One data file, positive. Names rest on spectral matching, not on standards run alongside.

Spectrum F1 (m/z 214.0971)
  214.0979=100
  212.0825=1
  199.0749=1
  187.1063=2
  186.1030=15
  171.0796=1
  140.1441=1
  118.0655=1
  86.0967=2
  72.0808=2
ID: C12H12N3O+; most likely C12H11N3O as [M+H]+. No structure assigned. Estimated probability 0.82. Eluted at 578 s.
Peak assignments: m/z 118.0655 C8H8N+ loss of C4H4N2O | m/z 186.1030 C11H12N3+ loss of CO | m/z 214.0979 precursor

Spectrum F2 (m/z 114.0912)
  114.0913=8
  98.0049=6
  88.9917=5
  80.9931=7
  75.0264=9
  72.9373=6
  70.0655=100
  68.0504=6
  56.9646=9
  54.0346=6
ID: C6H12NO+; most likely C6H11NO as [M+H]+. No structure assigned. Estimated probability 0.90. Eluted at 597 s.
Peak assignments: m/z 54.0346 C3H4N+ loss of C3H8O | m/z 68.0504 C4H6N+ loss of C2H6O | m/z 70.0655 C4H8N+ loss of C2H4O | m/z 114.0913 precursor

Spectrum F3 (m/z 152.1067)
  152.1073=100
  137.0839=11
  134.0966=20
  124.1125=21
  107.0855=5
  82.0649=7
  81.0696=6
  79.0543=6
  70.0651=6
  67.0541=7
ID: Composition C9H14NO+; not identified further. Estimated probability 1.00. Eluted at 602 s.
Peak assignments: m/z 67.0541 C5H7+ loss of C4H7NO | m/z 70.0651 C4H8N+ loss of C5H6O | m/z 79.0543 C6H7+ loss of C3H7NO | m/z 81.0696 C6H9+ loss of C3H5NO | m/z 82.0649 C5H8N+ loss of C4H6O | m/z 107.0855 C8H11+ loss of CH3NO | m/z 124.1125 C8H14N+ loss of CO | m/z 134.0966 C9H12N+ loss of H2O | m/z 137.0839 C8H11NO+• | m/z 152.1073 precursor

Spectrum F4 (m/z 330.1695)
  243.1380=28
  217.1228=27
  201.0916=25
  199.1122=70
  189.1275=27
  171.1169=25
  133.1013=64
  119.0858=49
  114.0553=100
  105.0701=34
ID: Composition C19H24NO4+; not identified further. Estimated probability 0.96. Eluted at 602 s.
Peak assignments: m/z 105.0701 C8H9+ | m/z 114.0553 C5H8NO2+ | m/z 119.0858 C9H11+ | m/z 133.1013 C10H13+ | m/z 171.1169 C13H15+ | m/z 189.1275 C13H17O+ | m/z 199.1122 C14H15O+ | m/z 201.0916 C13H13O2+ | m/z 217.1228 C14H17O2+ | m/z 243.1380 C16H19O2+ loss of C3H5NO2

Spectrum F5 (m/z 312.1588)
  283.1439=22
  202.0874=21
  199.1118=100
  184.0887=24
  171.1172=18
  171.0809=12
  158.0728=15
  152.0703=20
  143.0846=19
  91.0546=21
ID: Composition C19H22NO3+; not identified further. Estimated probability 0.97. Eluted at 603 s.
Peak assignments: m/z 91.0546 C7H7+ | m/z 152.0703 C8H10NO2+ | m/z 158.0728 C11H10O+• | m/z 171.0809 C12H11O+ | m/z 171.1172 C13H15+ | m/z 184.0887 C13H12O+• | m/z 199.1118 C14H15O+ | m/z 202.0874 C12H12NO2+

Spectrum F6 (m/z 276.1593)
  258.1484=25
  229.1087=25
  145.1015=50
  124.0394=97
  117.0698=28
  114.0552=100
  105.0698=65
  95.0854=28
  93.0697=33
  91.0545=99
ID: Composition C16H22NO3+; not identified further. Estimated probability 1.00. Eluted at 623 s.
Peak assignments: m/z 91.0545 C7H7+ | m/z 93.0697 C7H9+ | m/z 95.0854 C7H11+ | m/z 105.0698 C8H9+ | m/z 114.0552 C5H8NO2+ | m/z 117.0698 C9H9+ | m/z 124.0394 C6H6NO2+ | m/z 145.1015 C11H13+ | m/z 258.1484 C16H20NO2+ loss of H2O

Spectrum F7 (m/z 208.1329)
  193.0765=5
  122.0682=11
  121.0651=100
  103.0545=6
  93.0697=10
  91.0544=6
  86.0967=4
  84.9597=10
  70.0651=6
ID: Composition C12H18NO2+; not identified further. Estimated probability 1.00. Eluted at 626 s.
Peak assignments: m/z 70.0651 C4H8N+ | m/z 91.0544 C7H7+ | m/z 93.0697 C7H9+ | m/z 103.0545 C8H7+ | m/z 121.0651 C8H9O+ loss of C4H9NO

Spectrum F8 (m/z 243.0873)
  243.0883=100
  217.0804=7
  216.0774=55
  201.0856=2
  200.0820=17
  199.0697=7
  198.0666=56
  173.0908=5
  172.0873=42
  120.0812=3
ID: C12H10N4O2, seen as [M+H]+. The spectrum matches lumichrome, Cc1cc2nc3nc(O)nc(O)c3nc2cc1C (MSI level 2). Eluted at 638 s.
Peak assignments: m/z 172.0873 C10H10N3+ loss of C2HNO2 | m/z 198.0666 C11H8N3O+ loss of CH3NO | m/z 200.0820 C11H10N3O+ loss of HNCO | m/z 216.0774 C11H10N3O2+ loss of HCN | m/z 243.0883 precursor

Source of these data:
Organism: Streptomyces
MS platform: maXis
Preparation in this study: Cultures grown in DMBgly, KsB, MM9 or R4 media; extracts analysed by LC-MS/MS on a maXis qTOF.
Strain: DH12
Medium: R4
Project: Dataset Creation from GNPS Molcular Networking - Pseudomonas, streptomycetes, and Nocardia spp.
